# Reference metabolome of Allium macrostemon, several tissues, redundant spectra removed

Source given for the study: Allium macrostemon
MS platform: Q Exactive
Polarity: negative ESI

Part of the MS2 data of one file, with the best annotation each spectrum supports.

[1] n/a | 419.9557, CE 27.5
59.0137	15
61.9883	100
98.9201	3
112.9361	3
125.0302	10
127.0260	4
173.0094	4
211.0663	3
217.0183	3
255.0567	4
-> Unknown.

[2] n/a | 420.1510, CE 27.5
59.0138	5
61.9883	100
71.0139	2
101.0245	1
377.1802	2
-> The ion is best explained as C17H26NO11-.
Peak formulas, by exact mass: m/z 59.0138 C2H3O2-

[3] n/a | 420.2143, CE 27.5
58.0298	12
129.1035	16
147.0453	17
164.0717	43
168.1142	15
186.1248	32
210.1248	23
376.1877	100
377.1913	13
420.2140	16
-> Likely formula C21H31N3O6 ([M-H]-, ion C21H30N3O6-). Estimated probability 1.00.
Peak formulas, by exact mass: m/z 58.0298 C2H4NO- | m/z 129.1035 C6H13N2O- | m/z 147.0453 C9H7O2- | m/z 164.0717 C9H10NO2- | m/z 168.1142 C8H14N3O- | m/z 186.1248 C8H16N3O2- | m/z 210.1248 C10H16N3O2- | m/z 376.1877 C19H26N3O5- (C2H4O lost) | m/z 420.2140 precursor
Ranked candidates for C21H31N3O6 [M-H]-: CC(=O)NC(C(=O)NC(CC(C)C)C(=O)NC(Cc1ccccc1)C(=O)O)C(C)O (in silico) 0.11 | CCC(C)C(NC(=O)C(NC(C)=O)C(C)O)C(=O)NC(Cc1ccccc1)C(=O)O (in silico) 0.05 | none of these 0.84

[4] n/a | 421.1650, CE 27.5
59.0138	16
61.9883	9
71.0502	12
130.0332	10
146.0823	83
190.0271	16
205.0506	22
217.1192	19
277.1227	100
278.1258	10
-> Likely formula C17H30N2O8S ([M-H]-, ion C17H29N2O8S-). Estimated probability 0.90.
Peak formulas, by exact mass: m/z 59.0138 C2H3O2- | m/z 71.0502 C4H7O- | m/z 130.0332 C5H8NOS- | m/z 146.0823 C6H12NO3- | m/z 190.0271 C10H6O4-• | m/z 205.0506 C11H9O4- | m/z 217.1192 C9H17N2O4- | m/z 277.1227 C11H21N2O4S-
Ranked candidates for C17H30N2O8S [M-H]-: COC(=O)CC(SCCNC(=O)CCNC(=O)C(O)C(C)(C)CO)C(=O)OC 0.08 | CC(C)(CO)C(O)C(=O)NCCC(=O)NCCSC(=O)CC(O)CCC(=O)O 0.04 | none of these 0.88

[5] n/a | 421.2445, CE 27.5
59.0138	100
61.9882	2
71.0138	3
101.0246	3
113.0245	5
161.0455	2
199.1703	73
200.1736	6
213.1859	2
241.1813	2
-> The ion is best explained as C20H37O9-.
Peak formulas, by exact mass: m/z 59.0138 C2H3O2- | m/z 113.0245 C5H5O3- | m/z 199.1703 C12H23O2-

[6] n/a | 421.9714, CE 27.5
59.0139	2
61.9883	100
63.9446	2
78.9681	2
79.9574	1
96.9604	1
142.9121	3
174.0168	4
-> No confident match or formula.

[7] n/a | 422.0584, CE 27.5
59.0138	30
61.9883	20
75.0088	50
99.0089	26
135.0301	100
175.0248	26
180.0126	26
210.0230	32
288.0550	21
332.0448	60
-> Level 4: C15H20NO9S2-.
Peak formulas, by exact mass: m/z 59.0138 C2H3O2- | m/z 75.0088 C2H3O3- | m/z 99.0089 C4H3O3- | m/z 175.0248 C6H7O6- | m/z 180.0126 C8H6NO2S- | m/z 210.0230 C9H8NO3S- | m/z 288.0550 C11H14NO6S- | m/z 332.0448 C12H14NO8S- (C3H6OS lost)

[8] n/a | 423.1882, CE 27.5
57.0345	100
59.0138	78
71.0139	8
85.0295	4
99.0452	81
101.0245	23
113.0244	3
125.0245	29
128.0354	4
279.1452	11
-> Likely formula C18H32O11 ([M-H]-, ion C18H31O11-). Class: Saccharolipids. Estimated probability 0.96.
Peak formulas, by exact mass: m/z 57.0345 C3H5O- | m/z 59.0138 C2H3O2- | m/z 71.0139 C3H3O2- | m/z 85.0295 C4H5O2- | m/z 99.0452 C5H7O2- | m/z 101.0245 C4H5O3- | m/z 125.0245 C6H5O3- | m/z 279.1452 C12H23O7-

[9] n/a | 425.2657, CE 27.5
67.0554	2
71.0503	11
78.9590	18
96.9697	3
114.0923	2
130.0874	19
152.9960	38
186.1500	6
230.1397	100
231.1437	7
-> Likely formula C22H38N2O6 ([M-H]-, ion C22H37N2O6-). Class: Peptidomimetics. Estimated probability 0.92.
Peak formulas, by exact mass: m/z 71.0503 C4H7O- | m/z 130.0874 C6H12NO2- | m/z 186.1500 C10H20NO2- | m/z 230.1397 C11H20NO4-
Ranked candidates for C22H38N2O6 [M-H]-: Angolide, CCC(C)C1N=C(O)C(C(C)C)OC(=O)C(C(C)CC)N=C(O)C(C(C)C)OC1=O 0.34 | CC(C)CC1NC(=O)C(C(C)C)OC(=O)C(CC(C)C)NC(=O)C(C(C)C)OC1=O (in silico) 0.06 | CC(C)C1OC(=O)C(C(C)C)N(C)C(=O)C(C(C)C)OC(=O)C(C(C)C)N(C)C1=O 0.06 | none of these 0.54

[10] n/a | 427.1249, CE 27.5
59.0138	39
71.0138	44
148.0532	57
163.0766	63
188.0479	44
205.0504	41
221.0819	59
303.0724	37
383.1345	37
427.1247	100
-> The ion is C19H23O11-. Estimated probability 1.00.
Peak formulas, by exact mass: m/z 59.0138 C2H3O2- | m/z 71.0138 C3H3O2- | m/z 148.0532 C9H8O2-• | m/z 163.0766 C10H11O2- | m/z 188.0479 C11H8O3-• | m/z 205.0504 C11H9O4- | m/z 221.0819 C12H13O4- | m/z 303.0724 C12H15O9- | m/z 383.1345 C18H23O9- (CO2 lost) | m/z 427.1247 precursor

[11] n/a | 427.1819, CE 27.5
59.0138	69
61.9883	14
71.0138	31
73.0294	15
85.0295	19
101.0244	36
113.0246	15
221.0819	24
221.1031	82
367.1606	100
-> The ion is C17H31O12-. Class: Organooxygen compounds. Estimated probability 0.98.
Peak formulas, by exact mass: m/z 59.0138 C2H3O2- | m/z 71.0138 C3H3O2- | m/z 73.0294 C3H5O2- | m/z 85.0295 C4H5O2- | m/z 101.0244 C4H5O3- | m/z 113.0246 C5H5O3- | m/z 221.0819 C12H13O4- | m/z 221.1031 C9H17O6- | m/z 367.1606 C15H27O10- (C2H4O2 lost)

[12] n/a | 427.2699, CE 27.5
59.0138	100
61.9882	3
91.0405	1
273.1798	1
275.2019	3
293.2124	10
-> The ion is C23H39O7-. Estimated probability 1.00.
Peak formulas, by exact mass: m/z 59.0138 C2H3O2- | m/z 293.2124 C18H29O3-

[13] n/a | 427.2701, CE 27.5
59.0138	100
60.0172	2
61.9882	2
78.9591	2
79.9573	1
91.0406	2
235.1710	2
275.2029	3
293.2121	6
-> The ion is C23H39O7-. Estimated probability 0.98.
Peak formulas, by exact mass: m/z 59.0138 C2H3O2- | m/z 293.2121 C18H29O3-

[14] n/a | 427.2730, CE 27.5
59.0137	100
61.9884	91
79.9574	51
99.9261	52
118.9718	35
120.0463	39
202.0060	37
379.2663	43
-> Unknown.

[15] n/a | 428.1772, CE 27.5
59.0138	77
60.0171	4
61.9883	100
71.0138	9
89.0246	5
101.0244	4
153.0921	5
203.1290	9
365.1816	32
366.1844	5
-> The ion is best explained as C16H30NO12-.
Peak formulas, by exact mass: m/z 59.0138 C2H3O2- | m/z 71.0138 C3H3O2- | m/z 89.0246 C3H5O3- | m/z 153.0921 C9H13O2- | m/z 203.1290 C10H19O4-

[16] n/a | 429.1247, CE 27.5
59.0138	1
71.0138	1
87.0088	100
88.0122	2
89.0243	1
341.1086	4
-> The ion is C15H25O14-. Estimated probability 0.99.
Peak formulas, by exact mass: m/z 87.0088 C3H3O3- | m/z 341.1086 C12H21O11- (C3H4O3 lost)

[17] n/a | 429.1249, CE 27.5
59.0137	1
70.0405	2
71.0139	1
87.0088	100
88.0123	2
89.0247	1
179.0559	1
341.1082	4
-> The ion is C15H25O14-. Estimated probability 0.99.
Peak formulas, by exact mass: m/z 87.0088 C3H3O3-

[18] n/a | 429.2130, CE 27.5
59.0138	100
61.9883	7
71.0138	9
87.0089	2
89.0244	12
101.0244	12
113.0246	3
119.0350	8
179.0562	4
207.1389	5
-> Likely formula C21H34O9 ([M-H]-, ion C21H33O9-). Estimated probability 0.73.
Peak formulas, by exact mass: m/z 59.0138 C2H3O2- | m/z 71.0138 C3H3O2- | m/z 89.0244 C3H5O3- | m/z 101.0244 C4H5O3- | m/z 119.0350 C4H7O4- | m/z 207.1389 C13H19O2-

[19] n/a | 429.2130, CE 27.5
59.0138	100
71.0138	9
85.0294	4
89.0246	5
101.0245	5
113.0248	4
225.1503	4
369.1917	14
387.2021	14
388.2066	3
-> The ion is C21H33O9-. Estimated probability 1.00.
Peak formulas, by exact mass: m/z 59.0138 C2H3O2- | m/z 71.0138 C3H3O2- | m/z 89.0246 C3H5O3- | m/z 101.0245 C4H5O3- | m/z 113.0248 C5H5O3- | m/z 369.1917 C19H29O7- (C2H4O2 lost) | m/z 387.2021 C19H31O8- (C2H2O lost)

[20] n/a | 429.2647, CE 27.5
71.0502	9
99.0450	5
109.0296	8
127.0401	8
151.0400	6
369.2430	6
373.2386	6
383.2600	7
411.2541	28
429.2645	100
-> The ion is C26H37O5-. Estimated probability 1.00.
Peak formulas, by exact mass: m/z 71.0502 C4H7O- | m/z 99.0450 C5H7O2- | m/z 109.0296 C6H5O2- | m/z 127.0401 C6H7O3- | m/z 151.0400 C8H7O3- | m/z 373.2386 C23H33O4- (C3H4O lost) | m/z 383.2600 C25H35O3- (CH2O2 lost) | m/z 411.2541 C26H35O4- (H2O lost) | m/z 429.2645 precursor

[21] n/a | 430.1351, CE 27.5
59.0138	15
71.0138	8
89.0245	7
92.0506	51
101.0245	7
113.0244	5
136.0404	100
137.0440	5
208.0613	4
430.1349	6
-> Ion formula probably C18H24NO11-. Estimated probability 0.57.
Peak formulas, by exact mass: m/z 59.0138 C2H3O2- | m/z 71.0138 C3H3O2- | m/z 89.0245 C3H5O3- | m/z 92.0506 C6H6N- | m/z 101.0245 C4H5O3- | m/z 113.0244 C5H5O3- | m/z 136.0404 C7H6NO2- | m/z 430.1349 precursor

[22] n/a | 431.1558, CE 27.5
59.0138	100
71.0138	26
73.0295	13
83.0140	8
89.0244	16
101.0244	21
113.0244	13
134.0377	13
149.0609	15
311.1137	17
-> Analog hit: Glucopyranoside, 2-phenylethyl 2-O-beta-D-xylopyranosyl- | OCC1OC(OCCc2ccccc2)C(OC2OCC(O)C(O)C2O)C(O)C1O | [M-H]- | delta +15.9949 | +O. Likely C19H28O11, observed as [M-H]-. The link is tentative.
Peak formulas, by exact mass: m/z 59.0138 C2H3O2- | m/z 71.0138 C3H3O2- | m/z 73.0295 C3H5O2- | m/z 83.0140 C4H3O2- | m/z 89.0244 C3H5O3- | m/z 101.0244 C4H5O3- | m/z 113.0244 C5H5O3-

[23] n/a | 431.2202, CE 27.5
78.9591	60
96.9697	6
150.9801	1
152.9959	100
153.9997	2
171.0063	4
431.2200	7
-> [M-H]- of LPA 18:3, C21H37O7P. Estimated probability 0.97.
Peak formulas, by exact mass: m/z 78.9591 O3P- | m/z 96.9697 H2O4P- | m/z 152.9959 C3H6O5P- | m/z 431.2200 precursor

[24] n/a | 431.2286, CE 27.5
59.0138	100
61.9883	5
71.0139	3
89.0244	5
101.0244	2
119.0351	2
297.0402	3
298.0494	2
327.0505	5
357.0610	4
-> The ion is C21H35O9-. Estimated probability 1.00.
Peak formulas, by exact mass: m/z 59.0138 C2H3O2- | m/z 89.0244 C3H5O3-

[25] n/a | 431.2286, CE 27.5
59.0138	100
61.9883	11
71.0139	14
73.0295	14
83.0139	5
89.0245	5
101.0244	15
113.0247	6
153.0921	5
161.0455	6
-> Level 3: related to the [M+HCOO]- ion of 3,5,5-Trimethyl-4-[3-(beta-D-glucopyranosyloxy)butyl]-2-cyclohexene-1-one, CC1=CC(=O)CC(C)(C)C1CCC(C)OC1OC(CO)C(O)C(O)C1O, with +CH2 (+14.0157 Da). So [M+HCOO]- of C20H34O7. Suggests one more CH2 (methylated form or homolog). The formula is firmer than the structure.
Peak formulas, by exact mass: m/z 59.0138 C2H3O2- | m/z 71.0139 C3H3O2- | m/z 73.0295 C3H5O2- | m/z 89.0245 C3H5O3- | m/z 101.0244 C4H5O3- | m/z 113.0247 C5H5O3- | m/z 161.0455 C6H9O5-

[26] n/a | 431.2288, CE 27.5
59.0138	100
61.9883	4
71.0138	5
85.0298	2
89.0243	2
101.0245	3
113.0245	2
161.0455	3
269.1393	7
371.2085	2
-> The ion is C21H35O9-. Estimated probability 1.00.
Peak formulas, by exact mass: m/z 59.0138 C2H3O2- | m/z 71.0138 C3H3O2- | m/z 269.1393 C14H21O5-

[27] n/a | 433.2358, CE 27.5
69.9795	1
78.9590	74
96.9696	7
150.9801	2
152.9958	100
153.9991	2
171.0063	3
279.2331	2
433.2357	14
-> Likely formula C21H39O7P ([M-H]-, ion C21H38O7P-). Class: Glycerophospholipids. Estimated probability 1.00.
Peak formulas, by exact mass: m/z 78.9590 O3P- | m/z 96.9696 H2O4P- | m/z 152.9958 C3H6O5P- | m/z 433.2357 precursor

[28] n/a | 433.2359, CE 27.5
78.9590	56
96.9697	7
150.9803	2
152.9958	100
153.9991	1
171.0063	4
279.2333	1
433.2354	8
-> Likely formula C21H39O7P ([M-H]-, ion C21H38O7P-). Estimated probability 1.00.
Peak formulas, by exact mass: m/z 78.9590 O3P- | m/z 96.9697 H2O4P- | m/z 152.9958 C3H6O5P- | m/z 171.0063 C3H8O6P- | m/z 433.2354 precursor

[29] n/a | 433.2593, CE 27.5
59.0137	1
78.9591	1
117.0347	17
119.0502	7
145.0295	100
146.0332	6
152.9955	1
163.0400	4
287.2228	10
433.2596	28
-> Likely formula C25H38O6 ([M-H]-, ion C25H37O6-). Estimated probability 0.99.
Peak formulas, by exact mass: m/z 117.0347 C8H5O- | m/z 119.0502 C8H7O- | m/z 145.0295 C9H5O2- | m/z 163.0400 C9H7O3- | m/z 287.2228 C16H31O4- | m/z 433.2596 precursor
Ranked candidates for C25H38O6 [M-H]-: O=C(O)CCCCCCCC(O)CCCCCCCOC(=O)C=Cc1ccc(O)cc1 (in silico) 0.04 | O=C(O)CCCCCCCCC(O)CCCCCCOC(=O)C=Cc1ccc(O)cc1 (in silico) 0.04 | O=C(O)CCCCCCCCC(CCCCCCO)OC(=O)C=Cc1ccc(O)cc1 (in silico) 0.03 | none of these 0.89

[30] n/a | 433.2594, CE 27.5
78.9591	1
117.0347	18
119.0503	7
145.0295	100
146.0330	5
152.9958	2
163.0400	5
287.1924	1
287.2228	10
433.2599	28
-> Likely formula C25H38O6 ([M-H]-, ion C25H37O6-). Estimated probability 0.99.
Peak formulas, by exact mass: m/z 117.0347 C8H5O- | m/z 119.0503 C8H7O- | m/z 145.0295 C9H5O2- | m/z 163.0400 C9H7O3- | m/z 287.2228 C16H31O4- | m/z 433.2599 precursor
Ranked candidates for C25H38O6 [M-H]-: O=C(O)CCCCCCCC(O)CCCCCCCOC(=O)C=Cc1ccc(O)cc1 (in silico) 0.04 | O=C(O)CCCCCCCCC(O)CCCCCCOC(=O)C=Cc1ccc(O)cc1 (in silico) 0.04 | O=C(O)CCCCCCCCC(CCCCCCO)OC(=O)C=Cc1ccc(O)cc1 (in silico) 0.03 | none of these 0.89

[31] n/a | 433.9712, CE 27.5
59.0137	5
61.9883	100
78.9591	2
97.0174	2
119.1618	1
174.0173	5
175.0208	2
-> Unknown.

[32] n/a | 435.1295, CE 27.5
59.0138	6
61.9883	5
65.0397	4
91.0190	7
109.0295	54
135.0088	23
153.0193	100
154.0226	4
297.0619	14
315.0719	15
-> Likely formula C21H24O10 ([M-H]-, ion C21H23O10-). Class: Benzene and substituted derivatives. Estimated probability 0.99.
Peak formulas, by exact mass: m/z 59.0138 C2H3O2- | m/z 65.0397 C5H5- | m/z 109.0295 C6H5O2- | m/z 153.0193 C7H5O4- | m/z 297.0619 C13H13O8- | m/z 315.0719 C13H15O9-

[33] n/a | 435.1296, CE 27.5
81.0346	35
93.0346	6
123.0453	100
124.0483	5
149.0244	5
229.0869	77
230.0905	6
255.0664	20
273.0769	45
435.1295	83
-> Likely formula C21H24O10 ([M-H]-, ion C21H23O10-). Class: Stilbenes. Estimated probability 0.99.
Peak formulas, by exact mass: m/z 81.0346 C5H5O- | m/z 93.0346 C6H5O- | m/z 123.0453 C7H7O2- | m/z 149.0244 C8H5O3- | m/z 229.0869 C14H13O3- | m/z 255.0664 C15H11O4- | m/z 273.0769 C15H13O5- | m/z 435.1295 precursor

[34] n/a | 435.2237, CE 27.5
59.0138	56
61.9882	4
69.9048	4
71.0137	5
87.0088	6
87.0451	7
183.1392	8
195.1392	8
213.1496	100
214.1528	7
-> The ion is C20H35O10-. Class: Fatty Acyls. Estimated probability 0.99.
Peak formulas, by exact mass: m/z 59.0138 C2H3O2- | m/z 71.0137 C3H3O2- | m/z 87.0088 C3H3O3- | m/z 87.0451 C4H7O2- | m/z 183.1392 C11H19O2- | m/z 195.1392 C12H19O2- | m/z 213.1496 C12H21O3-

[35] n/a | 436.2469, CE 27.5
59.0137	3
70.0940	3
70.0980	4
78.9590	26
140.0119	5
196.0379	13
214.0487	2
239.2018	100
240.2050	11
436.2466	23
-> lysophosphatidylethanolamine; LPE 15:1; C20H40NO7P; [M-H]-.
Peak formulas, by exact mass: m/z 78.9590 O3P- | m/z 140.0119 C2H7NO4P- | m/z 196.0379 C5H11NO5P- | m/z 239.2018 C15H27O2- | m/z 436.2466 precursor

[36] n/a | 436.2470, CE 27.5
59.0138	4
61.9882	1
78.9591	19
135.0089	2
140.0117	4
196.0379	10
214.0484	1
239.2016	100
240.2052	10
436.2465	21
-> lysophosphatidylethanolamine; LPE 15:1; C20H40NO7P; [M-H]-.
Peak formulas, by exact mass: m/z 59.0138 C2H3O2- | m/z 78.9591 O3P- | m/z 140.0117 C2H7NO4P- | m/z 196.0379 C5H11NO5P- | m/z 239.2016 C15H27O2- | m/z 436.2465 precursor

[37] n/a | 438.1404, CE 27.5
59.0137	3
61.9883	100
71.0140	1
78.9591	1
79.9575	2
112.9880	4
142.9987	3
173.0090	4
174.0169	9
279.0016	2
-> Level 4: C20H24NO10-.
Peak formulas, by exact mass: m/z 173.0090 C6H5O6-

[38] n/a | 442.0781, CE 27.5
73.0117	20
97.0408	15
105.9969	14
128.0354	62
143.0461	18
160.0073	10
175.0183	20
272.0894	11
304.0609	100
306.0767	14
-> Likely formula C14H25N3O7S3 ([M-H]-, ion C14H24N3O7S3-). Class: Carboxylic acids and derivatives. Estimated probability 0.95.
Peak formulas, by exact mass: m/z 73.0117 C3H5S- | m/z 97.0408 C4H5N2O- | m/z 105.9969 C2H4NO2S- | m/z 128.0354 C5H6NO3- | m/z 143.0461 C5H7N2O3- | m/z 160.0073 C5H6NO3S- | m/z 272.0894 C11H18N3OS2- | m/z 304.0609 C10H14N3O6S- | m/z 306.0767 C10H16N3O6S-
